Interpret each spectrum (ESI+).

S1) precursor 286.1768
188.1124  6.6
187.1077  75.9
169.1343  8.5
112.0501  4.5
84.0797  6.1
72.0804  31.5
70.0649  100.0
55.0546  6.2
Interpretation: Likely formula C13H23N3O4 ([M+H]+, ion C13H24N3O4+). (p = 0.96). Retention time: 3.5 min.
Annotated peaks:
m/z 55.0546 C4H7+
m/z 70.0649 C4H8N+
m/z 72.0804 C4H10N+
m/z 112.0501 C4H6N3O+
m/z 169.1343 C9H17N2O+
m/z 187.1077 C8H15N2O3+ (loss of C5H9NO)

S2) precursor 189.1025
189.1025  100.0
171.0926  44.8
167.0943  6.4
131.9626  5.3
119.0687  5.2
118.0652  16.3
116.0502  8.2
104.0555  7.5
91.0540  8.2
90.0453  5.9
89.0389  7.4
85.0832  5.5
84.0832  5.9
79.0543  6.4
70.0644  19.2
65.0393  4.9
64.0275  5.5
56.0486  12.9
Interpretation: Likely formula C11H12N2O ([M+H]+, ion C11H13N2O+). (p = 0.90). Retention time: 3.5 min.
Annotated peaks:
m/z 56.0486 C3H6N+
m/z 65.0393 C5H5+
m/z 70.0644 C4H8N+
m/z 79.0543 C6H7+
m/z 89.0389 C7H5+
m/z 91.0540 C7H7+ (loss of C4H6N2O)
m/z 116.0502 C8H6N+ (loss of C3H7NO)
m/z 118.0652 C8H8N+ (loss of C3H5NO)
m/z 171.0926 C11H11N2+ (loss of H2O)
m/z 189.1025 C11H13N2O+ (precursor)

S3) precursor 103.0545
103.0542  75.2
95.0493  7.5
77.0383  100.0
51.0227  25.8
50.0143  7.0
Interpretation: Composition C8H7+; not identified further. (p = 0.99). Retention time: 3.6 min.
Annotated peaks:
m/z 51.0227 C4H3+ (loss of C4H4)
m/z 77.0383 C6H5+ (loss of C2H2)
m/z 103.0542 C8H7+ (precursor)

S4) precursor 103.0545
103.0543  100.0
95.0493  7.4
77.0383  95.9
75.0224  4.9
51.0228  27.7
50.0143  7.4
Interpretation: Composition C8H7+; not identified further. (p = 0.99). Retention time: 3.5 min.
Annotated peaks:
m/z 51.0228 C4H3+ (loss of C4H4)
m/z 77.0383 C6H5+ (loss of C2H2)
m/z 103.0543 C8H7+ (precursor)

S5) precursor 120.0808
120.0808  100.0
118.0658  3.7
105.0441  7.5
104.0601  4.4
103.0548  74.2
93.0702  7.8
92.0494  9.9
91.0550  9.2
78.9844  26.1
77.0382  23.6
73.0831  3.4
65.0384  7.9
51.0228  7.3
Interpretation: Composition C8H10N+; not identified further. Possibly formed in the source. (p = 1.00). Retention time: 3.5 min.
Annotated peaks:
m/z 51.0228 C4H3+ (loss of C4H7N)
m/z 65.0384 C5H5+ (loss of C3H5N)
m/z 77.0382 C6H5+ (loss of C2H5N)
m/z 91.0550 C7H7+ (loss of CH3N)
m/z 92.0494 C6H6N+ (loss of C2H4)
m/z 93.0702 C7H9+ (loss of HCN)
m/z 103.0548 C8H7+ (loss of NH3)
m/z 120.0808 C8H10N+ (precursor)

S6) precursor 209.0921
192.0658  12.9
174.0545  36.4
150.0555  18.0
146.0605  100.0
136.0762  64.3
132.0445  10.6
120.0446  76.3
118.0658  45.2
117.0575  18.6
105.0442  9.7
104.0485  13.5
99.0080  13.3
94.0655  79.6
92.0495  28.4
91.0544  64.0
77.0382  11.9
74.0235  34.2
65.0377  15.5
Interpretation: Level 2: Kynurenine | C10H12N2O3 | [M+H]+ | Nc1ccccc1C(=O)CC(N)C(=O)O No standard was run, so an isomer is possible. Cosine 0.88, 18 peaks. Retention time: 3.5 min.
Annotated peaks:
m/z 74.0235 C2H4NO2+
m/z 77.0382 C6H5+ phenyl
m/z 91.0544 C7H7+
m/z 92.0495 C6H6N+
m/z 94.0655 C6H8N+
m/z 99.0080 C4H3O3+
m/z 117.0575 C8H7N+•
m/z 118.0658 C8H8N+ (loss of C2H5NO3)
m/z 120.0446 C7H6NO+ (loss of C3H7NO2)
m/z 132.0445 C8H6NO+ (loss of C2H7NO2)
m/z 136.0762 C8H10NO+ (loss of C2H3NO2)
m/z 146.0605 C9H8NO+ (loss of CH5NO2)
m/z 150.0555 C8H8NO2+ (loss of C2H5NO)
m/z 174.0545 C10H8NO2+ (loss of H2O + NH3)
m/z 192.0658 C10H10NO3+ (loss of NH3)

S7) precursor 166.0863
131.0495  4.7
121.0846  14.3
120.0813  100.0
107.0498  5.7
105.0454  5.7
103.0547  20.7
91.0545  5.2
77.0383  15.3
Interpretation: Phenylalanine, C9H11NO2, [M+H]+, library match (level 2). SMILES NC(Cc1ccccc1)C(=O)O A positional isomer or stereoisomer could give the same spectrum. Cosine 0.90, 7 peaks. Retention time: 3.5 min.
Annotated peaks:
m/z 77.0383 C6H5+ phenyl
m/z 91.0545 C7H7+ benzyl/tropylium
m/z 103.0547 C8H7+ (loss of CH5NO2)
m/z 107.0498 C7H7O+ (loss of C2H5NO)
m/z 120.0813 C8H10N+ phenylalanine immonium

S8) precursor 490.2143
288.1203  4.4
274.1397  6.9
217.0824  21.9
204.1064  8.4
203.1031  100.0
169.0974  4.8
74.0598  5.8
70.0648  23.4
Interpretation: Likely formula C19H31N5O10 ([M+H]+, ion C19H32N5O10+). Class: Polypeptides. (p = 0.98). Retention time: 3.4 min.
Annotated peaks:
m/z 70.0648 C4H8N+
m/z 74.0598 C3H8NO+
m/z 169.0974 C8H13N2O2+
m/z 203.1031 C8H15N2O4+
m/z 217.0824 C8H13N2O5+
m/z 274.1397 C11H20N3O5+
m/z 288.1203 C11H18N3O6+

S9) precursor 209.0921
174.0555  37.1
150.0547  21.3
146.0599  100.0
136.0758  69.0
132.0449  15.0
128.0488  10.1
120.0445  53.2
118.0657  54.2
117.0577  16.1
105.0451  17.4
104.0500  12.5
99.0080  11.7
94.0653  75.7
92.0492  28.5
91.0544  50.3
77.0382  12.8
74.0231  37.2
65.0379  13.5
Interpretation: [M+H]+ of Kynurenine (C10H12N2O3); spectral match. Nc1ccccc1C(=O)CC(N)C(=O)O Stereochemistry is not determined. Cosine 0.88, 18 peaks. Retention time: 3.5 min.
Annotated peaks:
m/z 74.0231 C2H4NO2+
m/z 77.0382 C6H5+ phenyl
m/z 91.0544 C7H7+
m/z 92.0492 C6H6N+
m/z 94.0653 C6H8N+
m/z 99.0080 C4H3O3+
m/z 104.0500 C7H6N+
m/z 117.0577 C8H7N+•
m/z 118.0657 C8H8N+ (loss of C2H5NO3)
m/z 120.0445 C7H6NO+ (loss of C3H7NO2)
m/z 128.0488 C9H6N+ (loss of CH7NO3)
m/z 132.0449 C8H6NO+ (loss of C2H7NO2)
m/z 136.0758 C8H10NO+ (loss of C2H3NO2)
m/z 146.0599 C9H8NO+ (loss of CH5NO2)
m/z 150.0547 C8H8NO2+ (loss of C2H5NO)
m/z 174.0555 C10H8NO2+ (loss of H2O + NH3)

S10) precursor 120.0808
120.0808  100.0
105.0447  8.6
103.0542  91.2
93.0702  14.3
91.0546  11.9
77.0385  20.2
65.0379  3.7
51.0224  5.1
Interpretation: Composition C8H10N+; not identified further. Possibly formed in the source. (p = 1.00). Retention time: 3.5 min.
Annotated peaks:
m/z 51.0224 C4H3+ (loss of C4H7N)
m/z 65.0379 C5H5+ (loss of C3H5N)
m/z 77.0385 C6H5+ (loss of C2H5N)
m/z 91.0546 C7H7+ (loss of CH3N)
m/z 93.0702 C7H9+ (loss of HCN)
m/z 103.0542 C8H7+ (loss of NH3)
m/z 120.0808 C8H10N+ (precursor)

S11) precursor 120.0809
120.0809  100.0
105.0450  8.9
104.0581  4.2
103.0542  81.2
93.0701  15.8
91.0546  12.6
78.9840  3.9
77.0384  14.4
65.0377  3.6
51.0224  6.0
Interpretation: Composition C8H10N+; not identified further. Possibly formed in the source. (p = 1.00). Retention time: 3.5 min.
Annotated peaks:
m/z 51.0224 C4H3+ (loss of C4H7N)
m/z 65.0377 C5H5+ (loss of C3H5N)
m/z 77.0384 C6H5+ (loss of C2H5N)
m/z 91.0546 C7H7+ (loss of CH3N)
m/z 93.0701 C7H9+ (loss of HCN)
m/z 103.0542 C8H7+ (loss of NH3)
m/z 120.0809 C8H10N+ (precursor)

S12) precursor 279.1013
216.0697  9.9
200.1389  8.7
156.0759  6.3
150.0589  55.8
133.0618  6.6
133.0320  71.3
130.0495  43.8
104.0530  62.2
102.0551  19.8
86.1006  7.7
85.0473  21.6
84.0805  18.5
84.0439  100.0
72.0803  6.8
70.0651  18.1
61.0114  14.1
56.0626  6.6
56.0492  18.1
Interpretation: Formula C10H18N2O5S, ion [M+H]+. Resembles gamma-Glutamylmethionine (CSCCC(N=C(O)CCC(N)C(=O)O)C(=O)O) but not peak for peak; possibly an isomer. Compound class: Organic acids and derivatives > Carboxylic acids and derivatives. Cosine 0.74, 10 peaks. Retention time: 3.5 min.
Annotated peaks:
m/z 56.0492 C3H6N+
m/z 61.0114 C2H5S+
m/z 84.0439 C4H6NO+
m/z 102.0551 C4H8NO2+
m/z 104.0530 C4H10NS+
m/z 130.0495 C5H8NO3+
m/z 133.0320 C5H9O2S+
m/z 150.0589 C5H12NO2S+
m/z 216.0697 C9H14NO3S+ (loss of CH5NO2)

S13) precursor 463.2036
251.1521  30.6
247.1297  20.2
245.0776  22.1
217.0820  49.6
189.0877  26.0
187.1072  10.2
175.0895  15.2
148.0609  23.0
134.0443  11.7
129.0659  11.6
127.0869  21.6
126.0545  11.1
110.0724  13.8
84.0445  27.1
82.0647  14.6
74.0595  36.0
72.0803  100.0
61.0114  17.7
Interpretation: Likely formula C18H30N4O10 ([M+H]+, ion C18H31N4O10+). Class: Polypeptides. (p = 0.90). Retention time: 3.5 min.
Annotated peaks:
m/z 72.0803 C4H10N+
m/z 74.0595 C3H8NO+
m/z 82.0647 C5H8N+
m/z 84.0445 C4H6NO+
m/z 126.0545 C6H8NO2+
m/z 127.0869 C6H11N2O+
m/z 129.0659 C5H9N2O2+
m/z 134.0443 C4H8NO4+
m/z 148.0609 C5H10NO4+
m/z 187.1072 C8H15N2O3+
m/z 189.0877 C7H13N2O4+
m/z 217.0820 C8H13N2O5+
m/z 245.0776 C9H13N2O6+
m/z 247.1297 C10H19N2O5+
m/z 251.1521 C14H21NO3+•

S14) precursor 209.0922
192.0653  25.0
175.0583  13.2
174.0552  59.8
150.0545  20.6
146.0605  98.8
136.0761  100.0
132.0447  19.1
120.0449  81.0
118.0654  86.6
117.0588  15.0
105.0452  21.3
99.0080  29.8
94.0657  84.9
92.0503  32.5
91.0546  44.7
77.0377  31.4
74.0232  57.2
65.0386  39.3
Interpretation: [M+H]+ of C10H12N2O3. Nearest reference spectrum Kynurenine, Nc1ccccc1C(=O)CC(N)C(=O)O; the fit is partial, so an isomer is as likely. Retention time: 3.4 min.
Annotated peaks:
m/z 65.0386 C5H5+
m/z 74.0232 C2H4NO2+
m/z 77.0377 C6H5+
m/z 91.0546 C7H7+
m/z 92.0503 C6H6N+
m/z 94.0657 C6H8N+
m/z 99.0080 C4H3O3+
m/z 118.0654 C8H8N+ (loss of C2H5NO3)
m/z 120.0449 C7H6NO+ (loss of C3H7NO2)
m/z 132.0447 C8H6NO+ (loss of C2H7NO2)
m/z 136.0761 C8H10NO+ (loss of C2H3NO2)
m/z 146.0605 C9H8NO+ (loss of CH5NO2)
m/z 150.0545 C8H8NO2+ (loss of C2H5NO)
m/z 174.0552 C10H8NO2+ (loss of H2O + NH3)
m/z 192.0653 C10H10NO3+ (loss of NH3)

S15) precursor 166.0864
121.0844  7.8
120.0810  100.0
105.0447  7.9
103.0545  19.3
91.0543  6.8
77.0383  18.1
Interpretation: Composition C9H12NO2+; not identified further. Class: Carboxylic acids and derivatives. (p = 1.00). Retention time: 3.5 min.
Annotated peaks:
m/z 77.0383 C6H5+ (loss of C3H7NO2)
m/z 91.0543 C7H7+ (loss of C2H5NO2)
m/z 103.0545 C8H7+ (loss of CH5NO2)
m/z 120.0810 C8H10N+ (loss of CH2O2)

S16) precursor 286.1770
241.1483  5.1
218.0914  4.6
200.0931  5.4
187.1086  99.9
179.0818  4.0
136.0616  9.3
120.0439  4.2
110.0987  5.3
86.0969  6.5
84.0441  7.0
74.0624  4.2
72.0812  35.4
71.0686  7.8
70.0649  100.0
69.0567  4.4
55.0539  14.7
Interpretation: Likely formula C13H23N3O4 ([M+H]+, ion C13H24N3O4+). (p = 0.88). Retention time: 3.5 min.
Ranked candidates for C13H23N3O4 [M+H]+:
Val-Pro-Ala, CC(NC(=O)C1CCCN1C(=O)C(N)C(C)C)C(=O)O, p=0.05
COC(=O)CNC(=O)C1CCCN1C(=O)C(N)C(C)C (in silico), p=0.05
other, p=0.90
Annotated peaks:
m/z 55.0539 C4H7+
m/z 70.0649 C4H8N+
m/z 72.0812 C4H10N+
m/z 84.0441 C4H6NO+
m/z 86.0969 C5H12N+
m/z 120.0439 C7H6NO+
m/z 136.0616 C4H10NO4+
m/z 187.1086 C8H15N2O3+ (loss of C5H9NO)

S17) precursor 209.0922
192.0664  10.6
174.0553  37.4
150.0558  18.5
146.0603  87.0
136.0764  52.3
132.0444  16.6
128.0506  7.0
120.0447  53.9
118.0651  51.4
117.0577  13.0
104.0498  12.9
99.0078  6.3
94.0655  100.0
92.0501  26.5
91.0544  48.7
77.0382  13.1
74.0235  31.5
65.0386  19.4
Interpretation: Level 2: Kynurenine | C10H12N2O3 | [M+H]+ | Nc1ccccc1C(=O)CC(N)C(=O)O Stereochemistry is not determined. Retention time: 3.5 min.
Annotated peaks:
m/z 65.0386 C5H5+
m/z 74.0235 C2H4NO2+
m/z 77.0382 C6H5+ phenyl
m/z 91.0544 C7H7+
m/z 92.0501 C6H6N+
m/z 94.0655 C6H8N+
m/z 99.0078 C4H3O3+
m/z 104.0498 C7H6N+
m/z 117.0577 C8H7N+•
m/z 118.0651 C8H8N+ (loss of C2H5NO3)
m/z 120.0447 C7H6NO+ (loss of C3H7NO2)
m/z 132.0444 C8H6NO+ (loss of C2H7NO2)
m/z 136.0764 C8H10NO+ (loss of C2H3NO2)
m/z 146.0603 C9H8NO+ (loss of CH5NO2)
m/z 150.0558 C8H8NO2+ (loss of C2H5NO)
m/z 174.0553 C10H8NO2+ (loss of H2O + NH3)
m/z 192.0664 C10H10NO3+ (loss of NH3)

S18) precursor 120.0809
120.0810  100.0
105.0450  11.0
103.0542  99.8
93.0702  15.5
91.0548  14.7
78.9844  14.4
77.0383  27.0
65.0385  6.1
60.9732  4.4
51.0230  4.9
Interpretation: Composition C8H10N+; not identified further. Possibly formed in the source. (p = 1.00). Retention time: 3.5 min.
Annotated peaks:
m/z 51.0230 C4H3+ (loss of C4H7N)
m/z 65.0385 C5H5+ (loss of C3H5N)
m/z 77.0383 C6H5+ (loss of C2H5N)
m/z 91.0548 C7H7+ (loss of CH3N)
m/z 93.0702 C7H9+ (loss of HCN)
m/z 103.0542 C8H7+ (loss of NH3)
m/z 120.0810 C8H10N+ (precursor)

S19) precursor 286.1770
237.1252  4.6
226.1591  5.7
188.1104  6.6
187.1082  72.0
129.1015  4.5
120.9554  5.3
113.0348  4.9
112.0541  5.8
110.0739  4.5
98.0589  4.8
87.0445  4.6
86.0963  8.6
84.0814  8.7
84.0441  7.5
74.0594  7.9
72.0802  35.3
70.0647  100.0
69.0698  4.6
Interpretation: Likely formula C13H23N3O4 ([M+H]+, ion C13H24N3O4+). Class: Carboxylic acids and derivatives. (p = 0.93). Retention time: 3.5 min.
Ranked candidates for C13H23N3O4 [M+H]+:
Val-Pro-Ala, CC(NC(=O)C1CCCN1C(=O)C(N)C(C)C)C(=O)O, p=0.07
COC(=O)CNC(=O)C1CCCN1C(=O)C(N)C(C)C (in silico), p=0.05
Pro-Val-Ala, CC(NC(=O)C(NC(=O)C1CCCN1)C(C)C)C(=O)O, p=0.05
other, p=0.83
Annotated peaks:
m/z 69.0698 C5H9+
m/z 70.0647 C4H8N+
m/z 72.0802 C4H10N+
m/z 74.0594 C3H8NO+
m/z 84.0441 C4H6NO+
m/z 84.0814 C5H10N+
m/z 86.0963 C5H12N+
m/z 87.0445 C4H7O2+
m/z 113.0348 C4H5N2O2+
m/z 129.1015 C6H13N2O+
m/z 187.1082 C8H15N2O3+ (loss of C5H9NO)

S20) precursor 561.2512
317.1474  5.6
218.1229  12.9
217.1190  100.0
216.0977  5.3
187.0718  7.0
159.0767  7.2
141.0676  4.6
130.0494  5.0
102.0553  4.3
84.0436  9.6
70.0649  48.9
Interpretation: Likely formula C22H36N6O11 ([M+H]+, ion C22H37N6O11+). Class: Polypeptides. (p = 0.97). Retention time: 3.6 min.
Annotated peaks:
m/z 70.0649 C4H8N+
m/z 84.0436 C4H6NO+
m/z 102.0553 C4H8NO2+
m/z 130.0494 C5H8NO3+
m/z 159.0767 C6H11N2O3+
m/z 187.0718 C7H11N2O4+
m/z 216.0977 C8H14N3O4+

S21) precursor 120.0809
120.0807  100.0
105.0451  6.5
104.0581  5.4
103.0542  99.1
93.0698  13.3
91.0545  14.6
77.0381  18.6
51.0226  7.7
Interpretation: Composition C8H10N+; not identified further. Possibly formed in the source. (p = 1.00). Retention time: 3.6 min.
Annotated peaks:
m/z 51.0226 C4H3+ (loss of C4H7N)
m/z 77.0381 C6H5+ (loss of C2H5N)
m/z 91.0545 C7H7+ (loss of CH3N)
m/z 93.0698 C7H9+ (loss of HCN)
m/z 103.0542 C8H7+ (loss of NH3)
m/z 120.0807 C8H10N+ (precursor)

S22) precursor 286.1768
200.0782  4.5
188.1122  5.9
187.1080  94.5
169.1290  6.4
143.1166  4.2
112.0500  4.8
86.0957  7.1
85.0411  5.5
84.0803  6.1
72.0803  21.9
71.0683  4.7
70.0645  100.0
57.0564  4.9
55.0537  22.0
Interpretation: Likely formula C13H23N3O4 ([M+H]+, ion C13H24N3O4+). (p = 0.95). Retention time: 3.5 min.
Annotated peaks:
m/z 55.0537 C4H7+
m/z 70.0645 C4H8N+
m/z 72.0803 C4H10N+
m/z 84.0803 C5H10N+
m/z 86.0957 C5H12N+
m/z 112.0500 C4H6N3O+
m/z 187.1080 C8H15N2O3+ (loss of C5H9NO)

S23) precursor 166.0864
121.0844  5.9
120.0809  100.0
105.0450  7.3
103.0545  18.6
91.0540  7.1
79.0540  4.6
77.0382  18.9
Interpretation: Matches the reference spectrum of Phenylalanine. Formula C9H11NO2, ion [M+H]+, structure NC(Cc1ccccc1)C(=O)O. Belongs to Carboxylic acids and derivatives. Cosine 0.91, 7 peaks. Retention time: 3.5 min.
Annotated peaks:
m/z 77.0382 C6H5+ phenyl
m/z 79.0540 C6H7+ (loss of C3H5NO2)
m/z 91.0540 C7H7+ benzyl/tropylium
m/z 103.0545 C8H7+ (loss of CH5NO2)
m/z 120.0809 C8H10N+ phenylalanine immonium

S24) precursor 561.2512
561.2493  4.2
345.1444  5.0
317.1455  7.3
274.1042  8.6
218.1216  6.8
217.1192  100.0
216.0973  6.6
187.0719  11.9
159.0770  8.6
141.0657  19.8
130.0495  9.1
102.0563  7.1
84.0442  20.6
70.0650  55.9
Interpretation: Likely formula C22H36N6O11 ([M+H]+, ion C22H37N6O11+). (p = 0.95). Retention time: 3.5 min.
Annotated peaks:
m/z 70.0650 C4H8N+
m/z 84.0442 C4H6NO+
m/z 130.0495 C5H8NO3+
m/z 141.0657 C6H9N2O2+
m/z 159.0770 C6H11N2O3+
m/z 216.0973 C8H14N3O4+
m/z 274.1042 C10H16N3O6+
m/z 561.2493 C22H37N6O11+ (precursor)

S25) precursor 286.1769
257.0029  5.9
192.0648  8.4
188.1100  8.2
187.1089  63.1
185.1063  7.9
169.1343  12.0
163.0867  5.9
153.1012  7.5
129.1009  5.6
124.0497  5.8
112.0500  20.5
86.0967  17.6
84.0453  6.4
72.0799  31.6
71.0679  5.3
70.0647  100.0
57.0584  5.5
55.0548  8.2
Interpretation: Likely formula C13H23N3O4 ([M+H]+, ion C13H24N3O4+). Class: Carboxylic acids and derivatives. (p = 0.93). Retention time: 3.5 min.
Ranked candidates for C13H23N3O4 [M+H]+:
Pro-Val-Ala, CC(NC(=O)C(NC(=O)C1CCCN1)C(C)C)C(=O)O, p=0.06
COC(=O)CNC(=O)C1CCCN1C(=O)C(N)C(C)C (in silico), p=0.05
Val-Pro-Ala, CC(NC(=O)C1CCCN1C(=O)C(N)C(C)C)C(=O)O, p=0.05
other, p=0.84
Annotated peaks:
m/z 55.0548 C4H7+
m/z 70.0647 C4H8N+
m/z 72.0799 C4H10N+
m/z 84.0453 C4H6NO+
m/z 86.0967 C5H12N+
m/z 112.0500 C4H6N3O+
m/z 169.1343 C9H17N2O+
m/z 187.1089 C8H15N2O3+ (loss of C5H9NO)

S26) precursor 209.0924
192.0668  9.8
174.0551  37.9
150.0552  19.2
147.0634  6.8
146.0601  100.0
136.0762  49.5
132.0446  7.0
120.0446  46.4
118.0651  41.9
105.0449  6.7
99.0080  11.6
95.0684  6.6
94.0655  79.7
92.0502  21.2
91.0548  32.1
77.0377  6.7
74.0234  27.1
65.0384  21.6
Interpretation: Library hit: Kynurenine; C10H12N2O3; [M+H]+; Nc1ccccc1C(=O)CC(N)C(=O)O. Regioisomers cannot be ruled out by MS2. Compound class: Organic oxygen compounds > Organooxygen compounds. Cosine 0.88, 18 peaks. Retention time: 3.5 min.
Annotated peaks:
m/z 74.0234 C2H4NO2+
m/z 91.0548 C7H7+
m/z 92.0502 C6H6N+
m/z 94.0655 C6H8N+
m/z 99.0080 C4H3O3+
m/z 118.0651 C8H8N+ (loss of C2H5NO3)
m/z 120.0446 C7H6NO+ (loss of C3H7NO2)
m/z 132.0446 C8H6NO+ (loss of C2H7NO2)
m/z 136.0762 C8H10NO+ (loss of C2H3NO2)
m/z 146.0601 C9H8NO+ (loss of CH5NO2)
m/z 150.0552 C8H8NO2+ (loss of C2H5NO)
m/z 174.0551 C10H8NO2+ (loss of H2O + NH3)

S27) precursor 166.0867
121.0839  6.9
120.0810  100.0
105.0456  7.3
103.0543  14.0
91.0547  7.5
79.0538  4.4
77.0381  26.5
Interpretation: [M+H]+ of C9H11NO2: Phenylalanine, NC(Cc1ccccc1)C(=O)O. Class: Carboxylic acids and derivatives. (p = 0.92). Retention time: 3.5 min.
Ranked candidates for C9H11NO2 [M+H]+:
Phenylalanine, NC(Cc1ccccc1)C(=O)O, p=0.92
other, p=0.08
Annotated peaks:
m/z 77.0381 C6H5+ phenyl
m/z 79.0538 C6H7+ (loss of C3H5NO2)
m/z 91.0547 C7H7+ benzyl/tropylium
m/z 103.0543 C8H7+ (loss of CH5NO2)
m/z 120.0810 C8H10N+ phenylalanine immonium

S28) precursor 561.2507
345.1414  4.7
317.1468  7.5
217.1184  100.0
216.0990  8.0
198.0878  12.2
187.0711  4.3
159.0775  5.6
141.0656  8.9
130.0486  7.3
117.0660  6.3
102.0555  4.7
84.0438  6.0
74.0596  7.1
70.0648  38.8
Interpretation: Likely formula C22H36N6O11 ([M+H]+, ion C22H37N6O11+). Class: Polypeptides. (p = 0.96). Retention time: 3.5 min.
Annotated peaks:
m/z 70.0648 C4H8N+
m/z 74.0596 C3H8NO+
m/z 84.0438 C4H6NO+
m/z 102.0555 C4H8NO2+
m/z 117.0660 C4H9N2O2+
m/z 141.0656 C6H9N2O2+
m/z 159.0775 C6H11N2O3+
m/z 187.0711 C7H11N2O4+
m/z 198.0878 C8H12N3O3+
m/z 216.0990 C8H14N3O4+
m/z 217.1184 C9H17N2O4+
m/z 317.1468 C12H21N4O6+
m/z 345.1414 C13H21N4O7+

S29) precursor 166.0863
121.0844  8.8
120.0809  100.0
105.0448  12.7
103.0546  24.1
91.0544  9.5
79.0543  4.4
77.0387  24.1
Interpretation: [M+H]+ of C9H11NO2: Phenylalanine, NC(Cc1ccccc1)C(=O)O. (p = 0.93). Retention time: 3.5 min.
Ranked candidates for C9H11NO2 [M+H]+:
Phenylalanine, NC(Cc1ccccc1)C(=O)O, p=0.93
other, p=0.07
Annotated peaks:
m/z 77.0387 C6H5+ phenyl
m/z 79.0543 C6H7+ (loss of C3H5NO2)
m/z 91.0544 C7H7+ benzyl/tropylium
m/z 103.0546 C8H7+ (loss of CH5NO2)
m/z 120.0809 C8H10N+ phenylalanine immonium

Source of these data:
Organism: Pseudomonas aeruginosa
MS platform: timsTOF Pro
Preparation in this study: Cell pellets extracted in methanol with internal standards, dried, resuspended in 50% acetonitrile with 0.1% formic acid; reversed-phase C18 UHPLC on a Bruker timsTOF Pro, ESI positive.
Sample metadata: extract: methanol; method: reversed-phase C18 LC-MS, ESI positive, timsTOF Pro; time: grown to OD600 about 2; material: bacterial cell pellet; strain: isolate F2059; medium: LB medium
Title: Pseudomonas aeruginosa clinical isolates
